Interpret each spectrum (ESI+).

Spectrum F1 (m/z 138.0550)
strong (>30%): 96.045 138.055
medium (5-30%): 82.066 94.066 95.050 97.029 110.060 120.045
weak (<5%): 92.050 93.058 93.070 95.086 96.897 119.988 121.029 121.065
Ion formula C7H8NO2+; adduct and structure open. Estimated probability 0.99. Retention 2.7 min.
Peak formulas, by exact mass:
  138.055 = precursor
  121.029 = C7H5O2+ (NH3 lost)
  120.045 = C7H6NO+ (H2O lost)
  110.060 = C6H8NO+ (CO lost)
  97.029 = C5H5O2+ (C2H3N lost)
  96.045 = C5H6NO+ (C2H2O lost)
  95.050 = C6H7O+ (HNCO lost)
  94.066 = C6H8N+ (CO2 lost)
  82.066 = C5H8N+ (C2O2 lost)

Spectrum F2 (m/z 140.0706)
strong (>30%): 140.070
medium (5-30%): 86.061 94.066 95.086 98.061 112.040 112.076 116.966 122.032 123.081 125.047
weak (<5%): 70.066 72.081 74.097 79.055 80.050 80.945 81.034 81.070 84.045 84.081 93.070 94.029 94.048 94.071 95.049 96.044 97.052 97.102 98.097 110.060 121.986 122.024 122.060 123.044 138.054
Ion formula C7H10NO2+; adduct and structure open. Estimated probability 0.99. Retention 2.6 min.
Peak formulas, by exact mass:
  140.070 = precursor
  125.047 = C6H7NO2+•
  122.060 = C7H8NO+ (H2O lost)
  112.076 = C6H10NO+ (CO lost)
  112.040 = C5H6NO2+ (C2H4 lost)
  110.060 = C6H8NO+ (CH2O lost)
  98.061 = C5H8NO+ (C2H2O lost)
  96.044 = C5H6NO+ (C2H4O lost)
  95.049 = C6H7O+ (CH3NO lost)
  94.066 = C6H8N+ (CH2O2 lost)
  86.061 = C4H8NO+ (C3H2O lost)
  84.081 = C5H10N+ (C2O2 lost)
  84.045 = C4H6NO+ (C3H4O lost)
  81.070 = C6H9+ (CHNO2 lost)
  81.034 = C5H5O+ (C2H5NO lost)
  80.050 = C5H6N+ (C2H4O2 lost)
  79.055 = C6H7+ (CH3NO2 lost)
  70.066 = C4H8N+ (C3H2O2 lost)

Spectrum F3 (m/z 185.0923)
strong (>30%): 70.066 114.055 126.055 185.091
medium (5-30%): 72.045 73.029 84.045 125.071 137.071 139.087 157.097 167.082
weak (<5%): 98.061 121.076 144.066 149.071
Ion formula C8H13N2O3+; adduct and structure open. Estimated probability 0.99. Retention 2.5 min.
Peak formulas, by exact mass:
  185.091 = precursor
  167.082 = C8H11N2O2+ (H2O lost)
  157.097 = C7H13N2O2+ (CO lost)
  149.071 = C8H9N2O+ (2 H2O lost)
  144.066 = C6H10NO3+ (C2H3N lost)
  139.087 = C7H11N2O+ (CH2O2 lost)
  137.071 = C7H9N2O+ (CH4O2 lost)
  126.055 = C6H8NO2+ (C2H5NO lost)
  125.071 = C6H9N2O+ (C2H4O2 lost)
  114.055 = C5H8NO2+ (C3H5NO lost)
  98.061 = C5H8NO+ (C3H5NO2 lost)
  84.045 = C4H6NO+
  73.029 = C3H5O2+
  72.045 = C3H6NO+
  70.066 = C4H8N+

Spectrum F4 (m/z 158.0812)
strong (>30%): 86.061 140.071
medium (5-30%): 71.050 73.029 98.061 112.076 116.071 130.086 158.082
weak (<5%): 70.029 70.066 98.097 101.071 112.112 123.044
Ion formula C7H12NO3+; adduct and structure open. Estimated probability 1.00. Retention 2.5 min.
Peak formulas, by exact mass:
  158.082 = precursor
  140.071 = C7H10NO2+ (H2O lost)
  130.086 = C6H12NO2+ (CO lost)
  116.071 = C5H10NO2+ (C2H2O lost)
  112.076 = C6H10NO+ (CH2O2 lost)
  98.061 = C5H8NO+ (C2H4O2 lost)
  86.061 = C4H8NO+ (C3H4O2 lost)
  73.029 = C3H5O2+ (C4H7NO lost)
  71.050 = C4H7O+ (C3H5NO2 lost)
  70.066 = C4H8N+ (C3H4O3 lost)

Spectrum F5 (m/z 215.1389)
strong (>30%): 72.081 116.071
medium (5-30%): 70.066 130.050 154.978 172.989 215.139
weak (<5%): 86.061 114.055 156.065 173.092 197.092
Likely formula C10H18N2O3 ([M+H]+, ion C10H19N2O3+). Class: Carboxylic acids and derivatives. Estimated probability 0.97. Retention 2.5 min.
Peak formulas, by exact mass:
  215.139 = precursor
  173.092 = C7H13N2O3+ (C3H6 lost)
  156.065 = C7H10NO3+ (C3H9N lost)
  130.050 = C5H8NO3+ (C5H11N lost)
  116.071 = C5H10NO2+ (C5H9NO lost)
  72.081 = C4H10N+
  70.066 = C4H8N+

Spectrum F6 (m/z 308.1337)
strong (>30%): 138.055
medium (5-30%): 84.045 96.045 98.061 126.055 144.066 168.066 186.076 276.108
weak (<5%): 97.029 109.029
Likely formula C12H21NO8 ([M+H]+, ion C12H22NO8+). Class: Organooxygen compounds. Estimated probability 0.99. Retention 2.4 min.
Possible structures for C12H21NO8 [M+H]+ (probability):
  COC1OC(CO)C(O)C(OC(C)C(=O)O)C1NC(C)=O, p=0.47
  none of these, p=0.53
Peak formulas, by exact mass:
  276.108 = C11H18NO7+ (CH4O lost)
  186.076 = C8H12NO4+
  168.066 = C8H10NO3+
  144.066 = C6H10NO3+
  138.055 = C7H8NO2+
  126.055 = C6H8NO2+
  98.061 = C5H8NO+
  96.045 = C5H6NO+
  84.045 = C4H6NO+

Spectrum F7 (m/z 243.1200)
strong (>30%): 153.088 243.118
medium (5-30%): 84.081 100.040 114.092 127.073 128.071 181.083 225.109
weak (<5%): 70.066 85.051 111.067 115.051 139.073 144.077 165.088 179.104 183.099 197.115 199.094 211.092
C8H15N6O3+ fits the precursor and fragments; [M+H]+ of C8H14N6O3. Structure not assigned. Retention 2.6 min.
Peak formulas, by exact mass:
  243.118 = precursor
  225.109 = C8H13N6O2+ (H2O lost)
  197.115 = C7H13N6O+ (CH2O2 lost)
  181.083 = C6H9N6O+ (C2H6O2 lost)
  179.104 = C7H11N6+ (CH2O2 + H2O lost)
  100.040 = C4H6NO2+
  84.081 = C5H10N+

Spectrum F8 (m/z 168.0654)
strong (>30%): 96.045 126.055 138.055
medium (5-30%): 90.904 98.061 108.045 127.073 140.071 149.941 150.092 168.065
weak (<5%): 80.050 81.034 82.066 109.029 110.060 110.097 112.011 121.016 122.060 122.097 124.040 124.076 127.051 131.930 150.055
Level 3: related to the [M+H-2H2O]+ ion of N-acetylglucosamine, CC(=O)NC1C(O)OC(CO)C(O)C1O, with -H2O (-18.0106 Da). Ion formula C8H10NO3+. Treat the relationship as a lead only. Retention 2.6 min.
Peak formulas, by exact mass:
  168.065 = precursor
  150.055 = C8H8NO2+ (H2O lost)
  138.055 = C7H8NO2+ (CH2O lost)
  126.055 = C6H8NO2+ (C2H2O lost)
  109.029 = C6H5O2+ (C2H5NO lost)
  108.045 = C6H6NO+ (C2H4O2 lost)
  98.061 = C5H8NO+ (C3H2O2 lost)
  96.045 = C5H6NO+ (C3H4O2 lost)
  81.034 = C5H5O+ (C3H5NO2 lost)
  80.050 = C5H6N+ (C3H4O3 lost)

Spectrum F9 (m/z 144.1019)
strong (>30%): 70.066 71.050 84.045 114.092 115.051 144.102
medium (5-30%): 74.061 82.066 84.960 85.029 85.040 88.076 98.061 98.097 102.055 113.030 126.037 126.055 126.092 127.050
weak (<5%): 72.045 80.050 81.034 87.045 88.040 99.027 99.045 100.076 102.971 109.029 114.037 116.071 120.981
Ion formula C7H14NO2+; adduct and structure open. Estimated probability 0.98. Retention 2.4 min.
Peak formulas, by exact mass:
  144.102 = precursor
  126.092 = C7H12NO+ (H2O lost)
  116.071 = C5H10NO2+ (C2H4 lost)
  114.092 = C6H12NO+ (CH2O lost)
  102.055 = C4H8NO2+ (C3H6 lost)
  100.076 = C5H10NO+ (C2H4O lost)
  99.045 = C5H7O2+ (C2H7N lost)
  98.097 = C6H12N+ (CH2O2 lost)
  98.061 = C5H8NO+ (C2H6O lost)
  88.076 = C4H10NO+ (C3H4O lost)
  85.029 = C4H5O2+ (C3H9N lost)
  84.045 = C4H6NO+ (C3H8O lost)
  82.066 = C5H8N+ (C2H6O2 lost)
  74.061 = C3H8NO+ (C4H6O lost)
  71.050 = C4H7O+ (C3H7NO lost)
  70.066 = C4H8N+ (C3H6O2 lost)

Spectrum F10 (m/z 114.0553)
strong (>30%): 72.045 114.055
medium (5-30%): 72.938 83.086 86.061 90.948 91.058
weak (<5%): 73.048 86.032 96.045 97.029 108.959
Ion formula C5H8NO2+; adduct and structure open. Possibly formed in the source. Estimated probability 0.97. Retention 2.7 min.
Peak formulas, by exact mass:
  114.055 = precursor
  97.029 = C5H5O2+ (NH3 lost)
  86.061 = C4H8NO+ (CO lost)
  72.045 = C3H6NO+ (C2H2O lost)

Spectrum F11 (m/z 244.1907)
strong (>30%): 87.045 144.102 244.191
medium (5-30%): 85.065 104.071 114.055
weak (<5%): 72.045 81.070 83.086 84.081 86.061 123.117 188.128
Likely formula C13H25NO3 ([M+H]+, ion C13H26NO3+). Class: Piperidines. Estimated probability 0.98. Retention 2.8 min.
Possible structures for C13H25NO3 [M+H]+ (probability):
  CC(=O)OCCN1C(C)(C)CC(O)CC1(C)C (in silico), p=0.13
  CC1(C)CC(O)CC(C)(C)N1CCCC(=O)O, p=0.06
  none of these, p=0.81
Peak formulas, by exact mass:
  244.191 = precursor
  144.102 = C7H14NO2+
  123.117 = C9H15+
  114.055 = C5H8NO2+
  104.071 = C4H10NO2+
  87.045 = C4H7O2+
  85.065 = C5H9O+
  81.070 = C6H9+

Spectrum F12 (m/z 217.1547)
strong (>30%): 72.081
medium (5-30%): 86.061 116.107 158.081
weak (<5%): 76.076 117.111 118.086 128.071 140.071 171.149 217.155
Likely formula C10H20N2O3 ([M+H]+, ion C10H21N2O3+). Class: Carboxylic acids and derivatives. Estimated probability 0.96. Retention 2.5 min.
Peak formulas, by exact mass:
  217.155 = precursor
  158.081 = C7H12NO3+ (C3H9N lost)
  118.086 = C5H12NO2+ (C5H9NO lost)
  116.107 = C6H14NO+
  86.061 = C4H8NO+
  72.081 = C4H10N+

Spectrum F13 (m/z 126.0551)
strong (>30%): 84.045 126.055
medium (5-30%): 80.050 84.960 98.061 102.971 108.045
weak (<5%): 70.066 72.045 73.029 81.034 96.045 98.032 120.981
Ion formula C6H8NO2+; adduct and structure open. Estimated probability 0.95. Retention 2.7 min.
Peak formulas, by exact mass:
  126.055 = precursor
  108.045 = C6H6NO+ (H2O lost)
  98.061 = C5H8NO+ (CO lost)
  84.045 = C4H6NO+ (C2H2O lost)
  80.050 = C5H6N+ (CH2O2 lost)
  72.045 = C3H6NO+ (C3H2O lost)

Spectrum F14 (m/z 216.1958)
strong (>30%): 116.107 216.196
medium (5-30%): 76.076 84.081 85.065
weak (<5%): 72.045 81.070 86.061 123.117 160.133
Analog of 4-Hydroxy-1-(2-hydroxyethyl)-2,2,6,6-tetramethylpiperidine (CC1(C)CC(O)CC(C)(C)N1CCO); mass difference +14.0157, +CH2. Likely C12H25NO2, observed as [M+H]+. Suggests one more CH2 (methylated form or homolog). The scaffold is a hypothesis. Retention 2.5 min.
Peak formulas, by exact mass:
  216.196 = precursor
  123.117 = C9H15+ (C3H11NO2 lost)
  116.107 = C6H14NO+
  85.065 = C5H9O+
  84.081 = C5H10N+
  81.070 = C6H9+
  76.076 = C3H10NO+

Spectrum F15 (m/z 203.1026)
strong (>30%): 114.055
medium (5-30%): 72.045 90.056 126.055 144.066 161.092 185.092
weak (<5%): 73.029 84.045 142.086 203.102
Likely formula C8H14N2O4 ([M+H]+, ion C8H15N2O4+). Class: Carboxylic acids and derivatives. Estimated probability 0.95. Retention 2.6 min.
Possible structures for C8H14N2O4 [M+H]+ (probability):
  3-(3-acetamidopropanoylamino)propanoic acid, CC(=O)NCCC(=O)NCCC(=O)O, p=0.48
  none of these, p=0.52
Peak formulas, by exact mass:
  203.102 = precursor
  185.092 = C8H13N2O3+ (H2O lost)
  161.092 = C6H13N2O3+ (C2H2O lost)
  144.066 = C6H10NO3+ (C2H5NO lost)
  126.055 = C6H8NO2+ (C2H7NO2 lost)
  114.055 = C5H8NO2+ (C3H7NO2 lost)
  90.056 = C3H8NO2+
  72.045 = C3H6NO+

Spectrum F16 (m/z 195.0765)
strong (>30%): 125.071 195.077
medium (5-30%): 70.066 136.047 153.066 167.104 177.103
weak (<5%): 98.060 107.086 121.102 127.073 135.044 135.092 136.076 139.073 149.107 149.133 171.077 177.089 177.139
Ion formula C9H11N2O3+; adduct and structure open. Estimated probability 0.98. Retention 2.8 min.
Possible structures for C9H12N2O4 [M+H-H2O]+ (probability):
  O=C(O)CC1NC(=O)C2CCCN2C1=O, p=0.37
  none of these, p=0.63
Peak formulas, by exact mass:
  195.077 = precursor
  153.066 = C7H9N2O2+ (C2H2O lost)
  135.044 = C8H7O2+ (CH4N2O lost)
  125.071 = C6H9N2O+ (C3H2O2 lost)
  70.066 = C4H8N+

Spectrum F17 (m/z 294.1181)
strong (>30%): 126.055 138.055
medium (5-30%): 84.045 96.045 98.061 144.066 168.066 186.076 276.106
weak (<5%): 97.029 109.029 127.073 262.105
C11H19NO8, seen as [M+H]+. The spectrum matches N-Acetylmuramic Acid, CC(=O)NC1C(O)OC(CO)C(O)C1OC(C)C(=O)O (MSI level 2). Compound class: Organic oxygen compounds > Organooxygen compounds. Retention 2.8 min.
Peak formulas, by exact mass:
  186.076 = C8H12NO4+
  168.066 = C8H10NO3+
  144.066 = C6H10NO3+
  138.055 = C7H8NO2+
  126.055 = C6H8NO2+
  109.029 = C6H5O2+
  98.061 = C5H8NO+
  97.029 = C5H5O2+
  96.045 = C5H6NO+
  84.045 = C4H6NO+

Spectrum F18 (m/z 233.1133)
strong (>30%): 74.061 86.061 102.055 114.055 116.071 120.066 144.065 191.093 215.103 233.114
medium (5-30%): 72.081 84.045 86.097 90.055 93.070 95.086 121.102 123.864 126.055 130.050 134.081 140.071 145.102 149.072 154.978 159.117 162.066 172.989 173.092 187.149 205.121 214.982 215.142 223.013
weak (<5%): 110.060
Likely formula C9H16N2O5 ([M+H]+, ion C9H17N2O5+). Class: Carboxylic acids and derivatives. Estimated probability 0.98. Retention 2.8 min.
Peak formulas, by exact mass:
  233.114 = precursor
  215.103 = C9H15N2O4+ (H2O lost)
  173.092 = C7H13N2O3+ (C2H4O2 lost)
  149.072 = C8H9N2O+ (CH8O4 lost)
  144.065 = C6H10NO3+ (C3H7NO2 lost)
  140.071 = C7H10NO2+ (C2H7NO3 lost)
  134.081 = C5H12NO3+ (C4H5NO2 lost)
  130.050 = C5H8NO3+
  126.055 = C6H8NO2+
  120.066 = C4H10NO3+
  116.071 = C5H10NO2+
  114.055 = C5H8NO2+
  110.060 = C6H8NO+
  102.055 = C4H8NO2+
  95.086 = C7H11+
  93.070 = C7H9+
  90.055 = C3H8NO2+
  86.097 = C5H12N+
  86.061 = C4H8NO+
  84.045 = C4H6NO+
  74.061 = C3H8NO+
  72.081 = C4H10N+

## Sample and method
Species named by the depositors: Streptomyces
MS platform: Q Exactive
Sample metadata: extract: methanol
Data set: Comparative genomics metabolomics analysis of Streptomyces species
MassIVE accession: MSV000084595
